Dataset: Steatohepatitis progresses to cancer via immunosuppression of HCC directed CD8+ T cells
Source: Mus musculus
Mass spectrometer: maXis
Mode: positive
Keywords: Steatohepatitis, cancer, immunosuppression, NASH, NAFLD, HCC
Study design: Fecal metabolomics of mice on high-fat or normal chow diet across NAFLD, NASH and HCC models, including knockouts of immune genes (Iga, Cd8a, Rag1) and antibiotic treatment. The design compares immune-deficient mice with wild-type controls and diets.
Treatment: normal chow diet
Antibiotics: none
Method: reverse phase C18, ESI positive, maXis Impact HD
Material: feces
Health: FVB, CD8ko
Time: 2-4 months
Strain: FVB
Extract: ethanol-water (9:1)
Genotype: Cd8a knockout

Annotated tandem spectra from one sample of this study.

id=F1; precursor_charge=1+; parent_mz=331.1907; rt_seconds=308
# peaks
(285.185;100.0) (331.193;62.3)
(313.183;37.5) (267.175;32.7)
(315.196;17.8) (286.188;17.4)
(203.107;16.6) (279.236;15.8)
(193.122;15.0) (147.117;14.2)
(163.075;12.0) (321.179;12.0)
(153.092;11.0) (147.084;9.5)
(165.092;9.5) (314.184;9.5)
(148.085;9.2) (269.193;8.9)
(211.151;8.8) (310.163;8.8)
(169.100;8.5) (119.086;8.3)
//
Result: The ion is C20H27O4+. (p = 1.00).
Annotated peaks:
119.086 = C9H11+
147.117 = C11H15+
153.092 = C9H13O2+
163.075 = C10H11O2+
165.092 = C10H13O2+
193.122 = C12H17O2+
203.107 = C13H15O2+
267.175 = C19H23O+
269.193 = C19H25O+
285.185 = C19H25O2+
313.183 = C20H25O3+
331.193 = C20H27O4+ precursor

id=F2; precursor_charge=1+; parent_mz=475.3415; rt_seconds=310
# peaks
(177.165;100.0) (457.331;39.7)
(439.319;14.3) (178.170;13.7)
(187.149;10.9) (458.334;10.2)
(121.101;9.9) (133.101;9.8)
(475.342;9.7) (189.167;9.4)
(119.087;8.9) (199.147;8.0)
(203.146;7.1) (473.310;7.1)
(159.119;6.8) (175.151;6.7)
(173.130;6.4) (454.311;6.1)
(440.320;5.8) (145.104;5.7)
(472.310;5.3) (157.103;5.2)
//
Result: Ion C29H47O5+, likely [M+H]+ of C29H46O5; structure open. (p = 0.91).
Annotated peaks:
121.101 = C9H13+
133.101 = C10H13+
177.165 = C13H21+
187.149 = C14H19+
199.147 = C15H19+
439.319 = C29H43O3+
457.331 = C29H45O4+
475.342 = C29H47O5+ precursor

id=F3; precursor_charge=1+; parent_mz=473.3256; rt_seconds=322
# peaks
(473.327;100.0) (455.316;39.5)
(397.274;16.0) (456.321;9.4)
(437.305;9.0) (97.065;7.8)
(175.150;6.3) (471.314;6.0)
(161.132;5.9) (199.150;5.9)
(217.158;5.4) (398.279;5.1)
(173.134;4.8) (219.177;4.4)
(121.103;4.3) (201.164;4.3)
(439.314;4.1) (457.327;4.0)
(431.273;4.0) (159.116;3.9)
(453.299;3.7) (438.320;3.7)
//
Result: The ion is C29H45O5+. (p = 1.00).
Annotated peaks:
97.065 = C6H9O+
121.103 = C9H13+
159.116 = C12H15+
161.132 = C12H17+
173.134 = C13H17+
175.150 = C13H19+
199.150 = C15H19+
201.164 = C15H21+
217.158 = C15H21O+
397.274 = C26H37O3+
437.305 = C29H41O3+
455.316 = C29H43O4+
473.327 = C29H45O5+ precursor

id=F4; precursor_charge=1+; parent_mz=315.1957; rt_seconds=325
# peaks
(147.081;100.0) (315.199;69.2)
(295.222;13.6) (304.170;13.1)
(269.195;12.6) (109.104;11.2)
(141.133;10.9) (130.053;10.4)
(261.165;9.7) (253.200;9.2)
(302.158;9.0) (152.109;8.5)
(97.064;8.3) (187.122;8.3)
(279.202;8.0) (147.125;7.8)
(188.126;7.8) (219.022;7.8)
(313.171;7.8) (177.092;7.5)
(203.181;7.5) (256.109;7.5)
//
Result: The ion is C20H27O3+. (p = 0.91).
Annotated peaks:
97.064 = C6H9O+
147.081 = C10H11O+
177.092 = C11H13O2+
203.181 = C15H23+
261.165 = C20H21+
315.199 = C20H27O3+ precursor

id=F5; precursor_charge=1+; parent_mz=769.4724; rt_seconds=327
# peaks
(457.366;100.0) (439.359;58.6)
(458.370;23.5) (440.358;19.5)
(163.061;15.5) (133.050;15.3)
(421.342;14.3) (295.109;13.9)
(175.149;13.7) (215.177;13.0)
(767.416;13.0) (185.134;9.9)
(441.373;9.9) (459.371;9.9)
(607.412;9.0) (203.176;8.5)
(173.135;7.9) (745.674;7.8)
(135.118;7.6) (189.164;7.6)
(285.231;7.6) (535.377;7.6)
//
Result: The ion is C41H69O13+. (p = 0.97).
Annotated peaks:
133.050 = C5H9O4+
135.118 = C10H15+
163.061 = C6H11O5+
175.149 = C13H19+
185.134 = C14H17+
189.164 = C14H21+
439.359 = C30H47O2+
441.373 = C30H49O2+
457.366 = C30H49O3+

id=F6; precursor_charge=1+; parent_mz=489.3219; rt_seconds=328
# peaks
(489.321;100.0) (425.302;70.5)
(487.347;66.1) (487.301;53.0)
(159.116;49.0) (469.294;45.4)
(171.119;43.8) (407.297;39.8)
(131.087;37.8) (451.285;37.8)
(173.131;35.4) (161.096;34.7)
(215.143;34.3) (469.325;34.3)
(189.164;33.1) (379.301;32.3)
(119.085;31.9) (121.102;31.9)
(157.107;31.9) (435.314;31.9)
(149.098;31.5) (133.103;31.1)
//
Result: The ion is C29H45O6+. (p = 0.91).
Annotated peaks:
119.085 = C9H11+
121.102 = C9H13+
131.087 = C10H11+
133.103 = C10H13+
159.116 = C12H15+
161.096 = C11H13O+
189.164 = C14H21+
215.143 = C15H19O+
379.301 = C27H39O+
407.297 = C28H39O2+
425.302 = C28H41O3+
435.314 = C26H43O5+
489.321 = C29H45O6+ precursor

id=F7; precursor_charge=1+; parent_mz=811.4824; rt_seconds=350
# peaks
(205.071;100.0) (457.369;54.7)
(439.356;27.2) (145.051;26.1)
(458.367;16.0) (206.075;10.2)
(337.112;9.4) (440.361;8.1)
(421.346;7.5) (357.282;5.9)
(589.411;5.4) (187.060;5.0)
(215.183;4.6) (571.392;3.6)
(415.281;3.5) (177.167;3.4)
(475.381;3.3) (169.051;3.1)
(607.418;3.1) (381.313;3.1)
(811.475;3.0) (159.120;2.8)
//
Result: Ion C43H71O14+, likely [M+H]+ of C43H70O14; structure open. Likely class: Prenol lipids. (p = 0.92).
Annotated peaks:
145.051 = C6H9O4+
187.060 = C8H11O5+
205.071 = C8H13O6+
337.112 = C13H21O10+
357.282 = C24H37O2+
421.346 = C30H45O+
439.356 = C30H47O2+
457.369 = C30H49O3+
589.411 = C35H57O7+

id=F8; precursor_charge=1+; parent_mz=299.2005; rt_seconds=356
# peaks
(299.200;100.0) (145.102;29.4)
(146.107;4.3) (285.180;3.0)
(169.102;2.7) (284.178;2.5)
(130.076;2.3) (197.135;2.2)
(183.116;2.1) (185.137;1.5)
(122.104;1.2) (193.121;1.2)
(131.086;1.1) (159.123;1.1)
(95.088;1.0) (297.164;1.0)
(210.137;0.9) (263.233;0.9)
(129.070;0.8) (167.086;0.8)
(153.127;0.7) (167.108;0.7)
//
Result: The ion is C20H27O2+. (p = 1.00).
Chance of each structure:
0.30 CC(C)(O)c1ccc2c(c1)CCC1C(C)(C(=O)O)CCCC21C as [M+H-H2O]+
0.14 C=C(C)c1ccc2c(c1)CCC1C(C)(C(=O)O)CCCC21C as [M+H]+
0.05 CC(C)c1ccc2c(c1)C(O)CC1C(C)(C(=O)O)CCCC21C as [M+H-H2O]+
0.05 C=CCc1ccc2c(c1)CCC1C(C)(C(=O)O)CCCC21C as [M+H]+
0.46 not listed
Annotated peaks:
145.102 = C11H13+
169.102 = C13H13+
183.116 = C14H15+
193.121 = C12H17O2+
197.135 = C15H17+
299.200 = C20H27O2+ precursor

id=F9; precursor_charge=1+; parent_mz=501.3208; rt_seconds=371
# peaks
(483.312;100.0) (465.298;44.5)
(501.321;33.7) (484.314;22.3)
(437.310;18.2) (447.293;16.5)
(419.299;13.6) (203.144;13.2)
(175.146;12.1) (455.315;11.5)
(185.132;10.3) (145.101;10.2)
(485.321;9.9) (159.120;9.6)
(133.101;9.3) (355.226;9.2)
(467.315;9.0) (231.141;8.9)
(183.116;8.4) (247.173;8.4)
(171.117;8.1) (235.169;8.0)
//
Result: The ion is C30H45O6+. (p = 1.00).
Annotated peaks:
133.101 = C10H13+
145.101 = C11H13+
171.117 = C13H15+
183.116 = C14H15+
185.132 = C14H17+
203.144 = C14H19O+
235.169 = C15H23O2+
355.226 = C23H31O3+
447.293 = C30H39O3+
455.315 = C29H43O4+
465.298 = C30H41O4+
483.312 = C30H43O5+
501.321 = C30H45O6+ precursor

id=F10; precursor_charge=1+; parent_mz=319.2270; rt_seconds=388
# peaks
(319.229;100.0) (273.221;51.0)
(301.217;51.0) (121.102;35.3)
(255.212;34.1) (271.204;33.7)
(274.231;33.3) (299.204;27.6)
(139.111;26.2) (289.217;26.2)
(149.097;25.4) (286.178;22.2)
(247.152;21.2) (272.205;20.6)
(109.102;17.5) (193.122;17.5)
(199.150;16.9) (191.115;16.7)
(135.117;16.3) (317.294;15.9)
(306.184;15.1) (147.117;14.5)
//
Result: The ion is C20H31O3+. (p = 1.00).
Annotated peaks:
109.102 = C8H13+
121.102 = C9H13+
135.117 = C10H15+
139.111 = C9H15O+
147.117 = C11H15+
149.097 = C10H13O+
193.122 = C12H17O2+
199.150 = C15H19+
255.212 = C19H27+
271.204 = C19H27O+
273.221 = C19H29O+
289.217 = C19H29O2+
301.217 = C20H29O2+
319.229 = C20H31O3+ precursor

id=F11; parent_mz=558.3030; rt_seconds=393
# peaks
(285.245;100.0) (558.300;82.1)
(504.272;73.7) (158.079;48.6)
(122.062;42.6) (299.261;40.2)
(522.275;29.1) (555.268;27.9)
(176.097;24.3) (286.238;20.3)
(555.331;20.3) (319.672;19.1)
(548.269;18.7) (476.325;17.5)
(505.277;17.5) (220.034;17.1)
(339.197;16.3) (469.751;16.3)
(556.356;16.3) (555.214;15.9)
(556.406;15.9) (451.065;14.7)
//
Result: No annotation.

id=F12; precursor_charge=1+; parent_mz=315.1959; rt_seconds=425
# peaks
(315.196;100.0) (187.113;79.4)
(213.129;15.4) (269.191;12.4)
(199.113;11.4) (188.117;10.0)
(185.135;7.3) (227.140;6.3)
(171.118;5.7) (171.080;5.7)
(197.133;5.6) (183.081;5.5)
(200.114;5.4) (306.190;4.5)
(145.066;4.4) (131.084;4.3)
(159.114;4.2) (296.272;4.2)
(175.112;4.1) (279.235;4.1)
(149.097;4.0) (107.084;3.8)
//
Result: Level 3: C20H26O3 | [M+H]+ | 1,4a-dimethyl-9-oxo-7-propan-2-yl-3,4,10,10a-tetrahydro-2H-phenanthrene-1-carboxylic acid or isomer | CC(C)c1ccc2c(c1)C(=O)CC1C(C)(C(=O)O)CCCC21C. Belongs to Lipids and lipid-like molecules > Prenol lipids.
Annotated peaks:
145.066 = C10H9O+
149.097 = C10H13O+
171.080 = C12H11O+
171.118 = C13H15+
175.112 = C12H15O+
187.113 = C13H15O+
197.133 = C15H17+
199.113 = C14H15O+
213.129 = C15H17O+
269.191 = C19H25O+
315.196 = C20H27O3+ precursor
